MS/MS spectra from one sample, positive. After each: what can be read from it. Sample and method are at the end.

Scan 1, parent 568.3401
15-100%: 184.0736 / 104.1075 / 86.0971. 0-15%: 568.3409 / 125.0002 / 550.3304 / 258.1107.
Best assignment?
LPC 22:6, C30H50NO7P, [M+H]+; lysophosphatidylcholine by its class-specific fragments. The chain is known only by its carbons and double bonds. Retention 602 s.
Fragment ions: 568.3409 = C30H51NO7P+ (precursor); 550.3304 = C30H49NO6P+ (H2O lost); 184.0736 = C5H15NO4P+; 125.0002 = C2H6O4P+; 104.1075 = C5H14NO+; 86.0971 = C5H12N+

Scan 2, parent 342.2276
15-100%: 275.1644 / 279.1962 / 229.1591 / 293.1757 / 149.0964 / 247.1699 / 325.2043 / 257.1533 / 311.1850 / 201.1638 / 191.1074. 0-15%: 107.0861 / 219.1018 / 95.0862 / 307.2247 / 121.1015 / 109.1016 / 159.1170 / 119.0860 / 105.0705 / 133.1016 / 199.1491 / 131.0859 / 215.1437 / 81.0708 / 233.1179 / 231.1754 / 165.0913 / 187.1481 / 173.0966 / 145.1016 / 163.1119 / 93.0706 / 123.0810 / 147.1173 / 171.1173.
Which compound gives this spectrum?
C18H32NO5+; most likely C18H28O5 as [M+NH4]+. No structure assigned. Retention 600 s.
Fragment ions: 293.1757 = C17H25O4+ (CH7NO lost); 279.1962 = C17H27O3+ (CH5NO2 lost); 275.1644 = C17H23O3+ (CH9NO2 lost); 247.1699 = C16H23O2+ (C2H9NO3 lost); 231.1754 = C16H23O+; 229.1591 = C16H21O+; 215.1437 = C15H19O+; 201.1638 = C15H21+; 199.1491 = C15H19+; 187.1481 = C14H19+; 173.0966 = C12H13O+; 171.1173 = C13H15+; 165.0913 = C10H13O2+; 163.1119 = C11H15O+; 159.1170 = C12H15+; 149.0964 = C10H13O+; 147.1173 = C11H15+; 133.1016 = C10H13+; 131.0859 = C10H11+; 123.0810 = C8H11O+; 121.1015 = C9H13+; 119.0860 = C9H11+; 109.1016 = C8H13+; 107.0861 = C8H11+; 105.0705 = C8H9+; 95.0862 = C7H11+; 93.0706 = C7H9+; 81.0708 = C6H9+

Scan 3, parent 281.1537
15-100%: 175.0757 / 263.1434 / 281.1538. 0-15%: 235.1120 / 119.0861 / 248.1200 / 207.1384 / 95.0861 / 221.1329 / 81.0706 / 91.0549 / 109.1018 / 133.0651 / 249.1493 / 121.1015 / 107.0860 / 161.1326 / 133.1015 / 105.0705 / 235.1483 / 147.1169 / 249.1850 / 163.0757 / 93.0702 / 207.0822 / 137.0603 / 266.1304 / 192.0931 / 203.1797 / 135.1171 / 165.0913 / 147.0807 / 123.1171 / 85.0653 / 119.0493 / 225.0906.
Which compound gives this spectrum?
C19H21O2+; most likely C19H20O2 as [M+H]+. No structure assigned. Retention 618 s.
Fragment ions: 281.1538 = C19H21O2+ (precursor); 263.1434 = C19H19O+ (H2O lost); 235.1120 = C17H15O+ (C2H6O lost); 175.0757 = C11H11O2+; 119.0861 = C9H11+

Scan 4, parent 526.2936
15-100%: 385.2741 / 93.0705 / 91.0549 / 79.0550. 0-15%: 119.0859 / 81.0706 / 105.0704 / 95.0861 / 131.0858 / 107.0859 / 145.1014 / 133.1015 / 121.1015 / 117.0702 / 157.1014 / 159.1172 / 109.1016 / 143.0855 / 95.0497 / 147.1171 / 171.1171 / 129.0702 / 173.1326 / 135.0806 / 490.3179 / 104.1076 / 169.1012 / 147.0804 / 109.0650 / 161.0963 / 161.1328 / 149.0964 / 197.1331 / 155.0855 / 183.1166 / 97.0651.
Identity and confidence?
Fragments are those of a lysophosphatidylethanolamine. Mass fits LPE 22:6, C27H44NO7P, as [M+H]+. Retention 595 s.
Fragment ions: 385.2741 = C25H37O3+; 171.1171 = C13H15+; 159.1172 = C12H15+; 157.1014 = C12H13+; 147.1171 = C11H15+; 143.0855 = C11H11+; 133.1015 = C10H13+; 131.0858 = C10H11+; 129.0702 = C10H9+; 121.1015 = C9H13+; 119.0859 = C9H11+; 117.0702 = C9H9+; 109.1016 = C8H13+; 107.0859 = C8H11+; 105.0704 = C8H9+; 95.0861 = C7H11+; 95.0497 = C6H7O+; 93.0705 = C7H9+; 91.0549 = C7H7+; 81.0706 = C6H9+; 79.0550 = C6H7+

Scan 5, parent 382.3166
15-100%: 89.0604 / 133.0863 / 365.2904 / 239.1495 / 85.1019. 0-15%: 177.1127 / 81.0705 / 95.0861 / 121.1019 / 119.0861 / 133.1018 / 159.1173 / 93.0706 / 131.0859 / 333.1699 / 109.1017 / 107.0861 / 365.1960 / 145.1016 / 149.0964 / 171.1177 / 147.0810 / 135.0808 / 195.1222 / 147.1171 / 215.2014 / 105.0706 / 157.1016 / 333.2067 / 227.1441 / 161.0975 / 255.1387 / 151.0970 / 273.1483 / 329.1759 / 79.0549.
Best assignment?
C19H44NO6+; most likely C19H40O6 as [M+NH4]+. No structure assigned. Retention 602 s.
Ranked candidates for C19H40O6 [M+NH4]+: 3,6,9,12,15-Pentaoxatetracosan-1-ol, CCCCCCCCCOCCOCCOCCOCCOCCO: 0.30; CC(C)CCCCCCOCCOCCOCCOCCOCCO: 0.05; CCCCCC(C)CCOCCOCCOCCOCCOCCO: 0.03; something else: 0.62
Fragment ions: 365.2904 = C19H41O6+ (NH3 lost); 239.1495 = C10H23O6+; 177.1127 = C8H17O4+; 171.1177 = C13H15+; 161.0975 = C11H13O+; 159.1173 = C12H15+; 157.1016 = C12H13+; 151.0970 = C6H15O4+; 149.0964 = C10H13O+; 147.1171 = C11H15+; 147.0810 = C10H11O+; 135.0808 = C9H11O+; 133.1018 = C10H13+; 133.0863 = C6H13O3+; 131.0859 = C10H11+; 121.1019 = C9H13+; 119.0861 = C9H11+; 109.1017 = C8H13+; 107.0861 = C8H11+; 105.0706 = C8H9+; 95.0861 = C7H11+; 93.0706 = C7H9+; 89.0604 = C4H9O2+; 85.1019 = C6H13+; 81.0705 = C6H9+; 79.0549 = C6H7+

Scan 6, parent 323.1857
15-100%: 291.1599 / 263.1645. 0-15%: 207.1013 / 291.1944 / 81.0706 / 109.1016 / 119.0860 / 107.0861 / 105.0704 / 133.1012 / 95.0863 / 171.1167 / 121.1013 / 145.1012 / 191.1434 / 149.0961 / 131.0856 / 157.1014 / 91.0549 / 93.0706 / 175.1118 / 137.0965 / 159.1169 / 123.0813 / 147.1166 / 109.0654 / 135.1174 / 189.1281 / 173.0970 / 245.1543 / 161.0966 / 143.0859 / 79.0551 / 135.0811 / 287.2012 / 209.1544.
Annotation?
C18H27O5+; most likely C18H26O5 as [M+H]+. No structure assigned. Retention 609 s.
Fragment ions: 291.1599 = C17H23O4+ (CH4O lost); 263.1645 = C16H23O3+ (C2H4O2 lost); 191.1434 = C13H19O+; 175.1118 = C12H15O+; 171.1167 = C13H15+; 159.1169 = C12H15+; 157.1014 = C12H13+; 149.0961 = C10H13O+; 147.1166 = C11H15+; 137.0965 = C9H13O+; 133.1012 = C10H13+; 131.0856 = C10H11+; 123.0813 = C8H11O+; 121.1013 = C9H13+; 119.0860 = C9H11+; 109.1016 = C8H13+; 107.0861 = C8H11+; 105.0704 = C8H9+; 95.0863 = C7H11+; 93.0706 = C7H9+; 91.0549 = C7H7+; 81.0706 = C6H9+

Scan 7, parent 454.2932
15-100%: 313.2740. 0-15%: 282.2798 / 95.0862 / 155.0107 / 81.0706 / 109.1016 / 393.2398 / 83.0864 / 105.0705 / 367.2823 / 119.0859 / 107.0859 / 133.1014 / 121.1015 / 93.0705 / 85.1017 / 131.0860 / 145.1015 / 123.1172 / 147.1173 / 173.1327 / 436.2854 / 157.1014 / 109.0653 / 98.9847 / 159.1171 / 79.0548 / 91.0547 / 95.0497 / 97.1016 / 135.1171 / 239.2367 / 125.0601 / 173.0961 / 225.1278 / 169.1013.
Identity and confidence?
Lipid: LPE 16:0 (C21H44NO7P, [M+H]+). The spectrum gives chain length, not branching or attachment site. Retention 613 s.
Fragment ions: 313.2740 = C19H37O3+; 282.2798 = C18H36NO+; 155.0107 = C3H8O5P+; 109.1016 = C8H13+; 95.0862 = C7H11+; 83.0864 = C6H11+; 81.0706 = C6H9+

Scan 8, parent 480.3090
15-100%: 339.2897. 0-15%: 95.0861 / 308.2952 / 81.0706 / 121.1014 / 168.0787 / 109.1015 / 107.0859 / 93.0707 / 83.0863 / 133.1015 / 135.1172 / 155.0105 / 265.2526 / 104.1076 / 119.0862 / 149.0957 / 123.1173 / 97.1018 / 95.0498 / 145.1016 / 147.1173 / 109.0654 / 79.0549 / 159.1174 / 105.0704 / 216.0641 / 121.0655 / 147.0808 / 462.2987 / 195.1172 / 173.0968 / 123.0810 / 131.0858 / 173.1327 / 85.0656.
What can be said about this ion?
Level 3: LPE 18:1 | C23H46NO7P | [M+H]+. Retention 619 s.
Fragment ions: 339.2897 = C21H39O3+; 308.2952 = C20H38NO+; 168.0787 = C5H15NO3P+; 155.0105 = C3H8O5P+; 149.0957 = C10H13O+; 135.1172 = C10H15+; 133.1015 = C10H13+; 121.1014 = C9H13+; 119.0862 = C9H11+; 109.1015 = C8H13+; 107.0859 = C8H11+; 95.0861 = C7H11+; 93.0707 = C7H9+; 83.0863 = C6H11+; 81.0706 = C6H9+

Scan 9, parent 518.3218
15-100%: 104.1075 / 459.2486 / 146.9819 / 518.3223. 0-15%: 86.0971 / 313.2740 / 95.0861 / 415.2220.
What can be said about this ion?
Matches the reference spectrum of LPC 16:0: C24H50NO7P, ion [M+Na]+. Belongs to lysophosphatidylcholine. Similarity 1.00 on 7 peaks. Retention 614 s.
Fragment ions: 518.3223 = C24H50NNaO7P+ (precursor); 146.9819 = C2H5NaO4P+; 104.1075 = C5H14NO+; 95.0861 = C7H11+; 86.0971 = C5H12N+

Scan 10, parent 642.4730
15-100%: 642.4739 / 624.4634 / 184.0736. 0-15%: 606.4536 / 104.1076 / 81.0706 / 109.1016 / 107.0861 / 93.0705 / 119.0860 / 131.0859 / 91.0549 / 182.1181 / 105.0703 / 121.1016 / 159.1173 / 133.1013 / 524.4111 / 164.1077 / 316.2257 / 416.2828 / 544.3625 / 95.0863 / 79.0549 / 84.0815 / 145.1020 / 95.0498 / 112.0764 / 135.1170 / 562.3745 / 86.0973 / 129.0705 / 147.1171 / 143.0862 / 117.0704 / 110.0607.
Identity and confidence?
Level 4: C39H64NO6+. Retention 606 s.
Fragment ions: 642.4739 = C39H64NO6+ (precursor); 624.4634 = C39H62NO5+ (H2O lost); 606.4536 = C39H60NO4+ (2 H2O lost); 524.4111 = C34H54NO3+; 184.0736 = C9H12O4+•; 182.1181 = C10H16NO2+; 164.1077 = C10H14NO+; 159.1173 = C12H15+; 147.1171 = C11H15+; 143.0862 = C11H11+; 135.1170 = C10H15+; 133.1013 = C10H13+; 131.0859 = C10H11+; 129.0705 = C10H9+; 121.1016 = C9H13+; 119.0860 = C9H11+; 117.0704 = C9H9+; 112.0764 = C6H10NO+; 110.0607 = C6H8NO+; 109.1016 = C8H13+; 107.0861 = C8H11+; 105.0703 = C8H9+; 104.1076 = C5H14NO+; 95.0863 = C7H11+; 95.0498 = C6H7O+; 93.0705 = C7H9+; 91.0549 = C7H7+; 86.0973 = C5H12N+; 84.0815 = C5H10N+; 81.0706 = C6H9+; 79.0549 = C6H7+

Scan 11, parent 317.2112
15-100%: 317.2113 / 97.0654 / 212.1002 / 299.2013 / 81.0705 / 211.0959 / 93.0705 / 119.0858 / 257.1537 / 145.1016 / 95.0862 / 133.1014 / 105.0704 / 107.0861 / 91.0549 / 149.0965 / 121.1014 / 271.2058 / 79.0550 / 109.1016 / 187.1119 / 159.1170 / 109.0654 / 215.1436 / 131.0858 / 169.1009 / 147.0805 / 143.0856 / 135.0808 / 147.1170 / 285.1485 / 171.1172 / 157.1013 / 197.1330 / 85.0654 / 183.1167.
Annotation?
Composition C20H29O3+; not identified further. Retention 619 s.
Fragment ions: 317.2113 = C20H29O3+ (precursor); 299.2013 = C20H27O2+ (H2O lost); 271.2058 = C19H27O+ (CH2O2 lost); 257.1537 = C17H21O2+ (C3H8O lost); 215.1436 = C15H19O+; 197.1330 = C15H17+; 187.1119 = C13H15O+; 183.1167 = C14H15+; 171.1172 = C13H15+; 169.1009 = C13H13+; 159.1170 = C12H15+; 157.1013 = C12H13+; 149.0965 = C10H13O+; 147.1170 = C11H15+; 147.0805 = C10H11O+; 143.0856 = C11H11+; 135.0808 = C9H11O+; 133.1014 = C10H13+; 131.0858 = C10H11+; 121.1014 = C9H13+; 119.0858 = C9H11+; 109.1016 = C8H13+; 109.0654 = C7H9O+; 107.0861 = C8H11+; 105.0704 = C8H9+; 97.0654 = C6H9O+; 95.0862 = C7H11+; 93.0705 = C7H9+; 91.0549 = C7H7+; 85.0654 = C5H9O+; 81.0705 = C6H9+; 79.0550 = C6H7+

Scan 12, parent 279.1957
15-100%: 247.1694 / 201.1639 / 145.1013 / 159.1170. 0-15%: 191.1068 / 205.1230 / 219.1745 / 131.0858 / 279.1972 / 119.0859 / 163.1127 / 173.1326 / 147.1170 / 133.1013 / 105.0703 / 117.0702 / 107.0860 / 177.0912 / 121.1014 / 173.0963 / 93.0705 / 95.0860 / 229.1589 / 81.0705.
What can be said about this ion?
Composition C17H27O3+; not identified further. Retention 620 s.
Fragment ions: 279.1972 = C17H27O3+ (precursor); 247.1694 = C16H23O2+ (CH4O lost); 219.1745 = C15H23O+ (C2H4O2 lost); 205.1230 = C13H17O2+ (C4H10O lost); 201.1639 = C15H21+ (C2H6O3 lost); 191.1068 = C12H15O2+ (C5H12O lost); 159.1170 = C12H15+; 131.0858 = C10H11+

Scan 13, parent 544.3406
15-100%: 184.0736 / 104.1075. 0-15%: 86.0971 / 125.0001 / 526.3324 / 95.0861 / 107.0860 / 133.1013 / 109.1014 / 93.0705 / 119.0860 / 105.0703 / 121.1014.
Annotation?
[M+H]+ of LPC 20:4, C28H50NO7P (rule-based lipid annotation). Double-bond position and branching are not determined. Retention 598 s.
Fragment ions: 184.0736 = C5H15NO4P+; 125.0001 = C2H6O4P+; 104.1075 = C5H14NO+; 86.0971 = C5H12N+

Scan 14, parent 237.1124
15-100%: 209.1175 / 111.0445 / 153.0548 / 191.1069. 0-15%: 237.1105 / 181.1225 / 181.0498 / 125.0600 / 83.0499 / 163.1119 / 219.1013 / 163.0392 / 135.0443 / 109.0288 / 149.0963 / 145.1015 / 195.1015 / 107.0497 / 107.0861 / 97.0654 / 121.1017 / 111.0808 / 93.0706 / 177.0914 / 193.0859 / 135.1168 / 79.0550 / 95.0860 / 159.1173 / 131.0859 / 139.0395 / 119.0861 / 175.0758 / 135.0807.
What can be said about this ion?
Composition C13H17O4+; not identified further. Retention 604 s.
Fragment ions: 237.1105 = C13H17O4+ (precursor); 209.1175 = C12H17O3+ (CO lost); 191.1069 = C12H15O2+ (CH2O2 lost); 181.1225 = C11H17O2+ (C2O2 lost); 181.0498 = C9H9O4+ (C4H8 lost); 163.1119 = C11H15O+ (C2H2O3 lost); 163.0392 = C9H7O3+ (C4H10O lost); 153.0548 = C8H9O3+ (C5H8O lost); 125.0600 = C7H9O2+; 111.0445 = C6H7O2+; 83.0499 = C5H7O+

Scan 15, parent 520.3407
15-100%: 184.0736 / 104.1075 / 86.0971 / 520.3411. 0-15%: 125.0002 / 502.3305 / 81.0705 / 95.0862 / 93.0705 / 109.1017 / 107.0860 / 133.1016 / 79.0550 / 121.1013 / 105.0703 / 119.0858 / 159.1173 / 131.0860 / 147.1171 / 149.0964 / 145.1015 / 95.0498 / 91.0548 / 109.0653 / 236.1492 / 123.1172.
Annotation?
[M+H]+ of LPC 18:2, C26H50NO7P (rule-based lipid annotation). Double-bond position and branching are not determined. Retention 603 s.
Fragment ions: 520.3411 = C26H51NO7P+ (precursor); 502.3305 = C26H49NO6P+ (H2O lost); 184.0736 = C5H15NO4P+; 125.0002 = C2H6O4P+; 104.1075 = C5H14NO+; 86.0971 = C5H12N+

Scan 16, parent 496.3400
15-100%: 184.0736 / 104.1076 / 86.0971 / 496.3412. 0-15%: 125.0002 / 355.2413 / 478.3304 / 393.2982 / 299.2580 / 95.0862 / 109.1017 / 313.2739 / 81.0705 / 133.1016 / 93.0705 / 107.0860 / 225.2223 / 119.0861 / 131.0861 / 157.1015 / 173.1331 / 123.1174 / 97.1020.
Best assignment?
Level 3: LPC 16:0 | C24H50NO7P | [M+H]+. The spectrum gives chain length, not branching or attachment site. Retention 621 s.
Fragment ions: 496.3412 = C24H51NO7P+ (precursor); 478.3304 = C24H49NO6P+ (H2O lost); 184.0736 = C5H15NO4P+; 125.0002 = C2H6O4P+; 104.1076 = C5H14NO+; 86.0971 = C5H12N+

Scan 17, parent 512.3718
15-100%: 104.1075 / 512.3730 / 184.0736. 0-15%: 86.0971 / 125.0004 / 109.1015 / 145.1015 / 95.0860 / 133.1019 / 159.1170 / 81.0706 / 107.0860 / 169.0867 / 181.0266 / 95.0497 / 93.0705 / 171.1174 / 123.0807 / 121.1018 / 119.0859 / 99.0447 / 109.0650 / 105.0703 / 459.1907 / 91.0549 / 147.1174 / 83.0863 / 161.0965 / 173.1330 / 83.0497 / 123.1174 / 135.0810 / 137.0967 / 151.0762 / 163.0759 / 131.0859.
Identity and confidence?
Composition C25H55NO7P+; not identified further. Class: Glycerophospholipids. Retention 613 s.
Fragment ions: 512.3730 = C25H55NO7P+ (precursor); 184.0736 = C5H15NO4P+; 125.0004 = C2H6O4P+; 104.1075 = C5H14NO+; 86.0971 = C5H12N+

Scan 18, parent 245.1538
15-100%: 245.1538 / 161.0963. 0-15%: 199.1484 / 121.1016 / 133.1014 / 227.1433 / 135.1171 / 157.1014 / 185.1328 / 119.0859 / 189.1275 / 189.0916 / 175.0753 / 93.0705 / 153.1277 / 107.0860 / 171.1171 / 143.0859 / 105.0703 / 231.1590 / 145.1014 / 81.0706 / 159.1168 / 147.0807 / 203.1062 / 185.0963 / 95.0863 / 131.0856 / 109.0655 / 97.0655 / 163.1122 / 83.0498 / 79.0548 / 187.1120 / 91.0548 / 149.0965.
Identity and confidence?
Composition C16H21O2+; not identified further. Retention 608 s.
Fragment ions: 245.1538 = C16H21O2+ (precursor); 227.1433 = C16H19O+ (H2O lost); 199.1484 = C15H19+ (CH2O2 lost); 189.1275 = C13H17O+ (C3H4O lost); 189.0916 = C12H13O2+ (C4H8 lost); 187.1120 = C13H15O+ (C3H6O lost); 185.1328 = C14H17+ (C2H4O2 lost); 185.0963 = C13H13O+ (C3H8O lost); 175.0753 = C11H11O2+ (C5H10 lost); 171.1171 = C13H15+ (C3H6O2 lost); 163.1122 = C11H15O+ (C5H6O lost); 161.0963 = C11H13O+ (C5H8O lost); 159.1168 = C12H15+ (C4H6O2 lost); 157.1014 = C12H13+ (C4H8O2 lost); 153.1277 = C10H17O+ (C6H4O lost); 149.0965 = C10H13O+ (C6H8O lost); 147.0807 = C10H11O+ (C6H10O lost); 143.0859 = C11H11+; 135.1171 = C10H15+; 133.1014 = C10H13+; 131.0856 = C10H11+; 121.1016 = C9H13+; 119.0859 = C9H11+; 109.0655 = C7H9O+; 107.0860 = C8H11+; 105.0703 = C8H9+; 97.0655 = C6H9O+; 95.0863 = C7H11+; 93.0705 = C7H9+; 91.0548 = C7H7+; 83.0498 = C5H7O+; 81.0706 = C6H9+; 79.0548 = C6H7+

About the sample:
Instrument: Q Exactive
Preparation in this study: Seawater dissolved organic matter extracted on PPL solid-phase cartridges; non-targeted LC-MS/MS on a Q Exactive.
This injection: run type: pooled QC
Title: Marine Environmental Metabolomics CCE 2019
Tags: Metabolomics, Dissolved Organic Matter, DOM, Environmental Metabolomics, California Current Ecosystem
